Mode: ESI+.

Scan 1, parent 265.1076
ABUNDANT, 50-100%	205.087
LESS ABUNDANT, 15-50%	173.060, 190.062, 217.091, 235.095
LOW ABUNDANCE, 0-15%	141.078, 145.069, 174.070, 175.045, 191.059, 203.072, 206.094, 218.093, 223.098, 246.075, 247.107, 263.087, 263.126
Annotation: The ion is C14H17O5+. Estimated probability 1.00. Observed at 3.1 min.
Candidates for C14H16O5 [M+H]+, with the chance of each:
  COC(=O)C=CC=Cc1cc(OC)c(O)c(OC)c1 0.13
  something else 0.87
Annotated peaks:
  173.060 C11H9O2+ (C3H8O3 lost)
  203.072 C12H11O3+ (C2H6O2 lost)
  205.087 C12H13O3+ (C2H4O2 lost)
  223.098 C12H15O4+ (C2H2O lost)
  235.095 C13H15O4+ (CH2O lost)

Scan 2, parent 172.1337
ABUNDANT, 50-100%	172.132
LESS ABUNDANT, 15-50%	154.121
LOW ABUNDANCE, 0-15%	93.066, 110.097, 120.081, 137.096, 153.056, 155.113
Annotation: C9H18NO2+; most likely C9H17NO2 as [M+H]+. No structure assigned. Estimated probability 0.98. Observed at 1.5 min.
Candidates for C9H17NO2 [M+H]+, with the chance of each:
  gabapentin, NCC1(CC(=O)O)CCCCC1 0.29
  [7-(hydroxymethyl)-3-azabicyclo[3.2.1]octan-6-yl]methanol, OCC1C2CNCC(C2)C1CO 0.04
  6-amino-7-methyl-5-oxooctanal, CC(C)C(N)C(=O)CCCC=O 0.04
  something else 0.63
Annotated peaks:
  110.097 C7H12N+ (C2H6O2 lost)
  120.081 C8H10N+ (CH8O2 lost)
  137.096 C9H13O+ (H2O + NH3 lost)
  154.121 C9H16NO+ (H2O lost)
  172.132 precursor

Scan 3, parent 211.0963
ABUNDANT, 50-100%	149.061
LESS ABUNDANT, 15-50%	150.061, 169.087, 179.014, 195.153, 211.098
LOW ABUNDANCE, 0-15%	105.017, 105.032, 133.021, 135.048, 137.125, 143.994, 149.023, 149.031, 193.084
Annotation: The ion is C11H15O4+. Estimated probability 0.91. Observed at 1.8 min.
Candidates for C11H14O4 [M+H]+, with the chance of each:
  2-(2-Hydroxyethoxy)ethyl benzoate, O=C(OCCOCCO)c1ccccc1 0.17
  something else 0.83
Annotated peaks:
  105.017 C3H5O4+
  105.032 C7H5O+
  149.023 C8H5O3+ (C3H10O lost)
  149.061 C9H9O2+ (C2H6O2 lost)
  169.087 C9H13O3+ (C2H2O lost)
  193.084 C11H13O3+ (H2O lost)
  211.098 precursor

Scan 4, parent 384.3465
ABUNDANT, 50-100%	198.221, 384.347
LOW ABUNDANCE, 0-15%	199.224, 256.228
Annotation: The ion is C23H46NO3+. Estimated probability 0.99. Observed at 5.1 min.
Annotated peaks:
  198.221 C13H28N+
  256.228 C15H30NO2+
  384.347 precursor

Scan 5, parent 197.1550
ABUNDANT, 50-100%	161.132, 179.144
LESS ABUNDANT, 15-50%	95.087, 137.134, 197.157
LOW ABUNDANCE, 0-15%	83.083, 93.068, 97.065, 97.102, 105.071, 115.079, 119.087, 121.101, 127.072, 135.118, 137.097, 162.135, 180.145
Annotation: The ion is C12H21O2+. Estimated probability 1.00. Observed at 4.4 min.
Annotated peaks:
  93.068 C7H9+
  95.087 C7H11+
  97.065 C6H9O+
  97.102 C7H13+
  105.071 C8H9+ (C4H12O2 lost)
  119.087 C9H11+ (C3H10O2 lost)
  121.101 C9H13+ (C3H8O2 lost)
  135.118 C10H15+ (C2H6O2 lost)
  137.097 C9H13O+ (C3H8O lost)
  137.134 C10H17+ (C2H4O2 lost)
  161.132 C12H17+ (2 H2O lost)
  179.144 C12H19O+ (H2O lost)

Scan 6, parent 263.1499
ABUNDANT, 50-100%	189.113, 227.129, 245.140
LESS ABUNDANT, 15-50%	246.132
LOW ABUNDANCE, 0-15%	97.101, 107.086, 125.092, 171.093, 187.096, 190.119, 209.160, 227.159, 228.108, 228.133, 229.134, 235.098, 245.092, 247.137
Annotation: C12H23O6+; most likely C12H22O6 as [M+H]+. No structure assigned. Likely class: Hydroxy acids and derivatives. Estimated probability 0.95. Observed at 3.0 min.
Annotated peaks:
  107.086 C8H11+
  189.113 C9H17O4+ (C3H6O2 lost)
  227.129 C12H19O4+ (2 H2O lost)
  245.140 C12H21O5+ (H2O lost)

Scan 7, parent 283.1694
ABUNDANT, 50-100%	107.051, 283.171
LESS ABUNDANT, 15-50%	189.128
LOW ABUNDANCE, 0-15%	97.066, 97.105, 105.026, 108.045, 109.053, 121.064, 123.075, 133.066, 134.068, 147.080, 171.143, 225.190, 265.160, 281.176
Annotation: The ion is C19H23O2+. Estimated probability 1.00. Observed at 4.3 min.
Candidates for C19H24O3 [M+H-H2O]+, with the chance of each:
  Centrolobol, Oc1ccc(CCCCC(O)CCc2ccc(O)cc2)cc1 0.10
  something else 0.90
Annotated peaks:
  107.051 C7H7O+
  133.066 C9H9O+
  147.080 C10H11O+
  189.128 C13H17O+ (C6H6O lost)
  265.160 C19H21O+ (H2O lost)
  283.171 precursor

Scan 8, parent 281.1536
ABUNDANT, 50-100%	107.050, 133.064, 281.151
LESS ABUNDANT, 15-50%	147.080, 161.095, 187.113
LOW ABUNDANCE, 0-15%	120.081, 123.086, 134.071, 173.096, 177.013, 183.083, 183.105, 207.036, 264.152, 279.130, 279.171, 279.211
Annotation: Ion formula probably C19H21O2+. Estimated probability 0.81. Observed at 3.2 min.
Annotated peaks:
  107.050 C7H7O+
  133.064 C9H9O+
  147.080 C10H11O+
  161.095 C11H13O+
  173.096 C12H13O+
  183.083 C13H11O+ (C6H10O lost)
  187.113 C13H15O+ (C6H6O lost)
  281.151 precursor

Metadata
Sample origin: Homo sapiens
Acquired on: maXis
Study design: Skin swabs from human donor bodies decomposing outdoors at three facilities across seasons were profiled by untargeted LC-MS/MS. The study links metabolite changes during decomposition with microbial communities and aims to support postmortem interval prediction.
Sample: treatment: decomposition of donor body outdoors; extract: 80% methanol; material: skin swab; clinical group: deceased; method: reverse phase C18, positive ESI, maXis II
Title: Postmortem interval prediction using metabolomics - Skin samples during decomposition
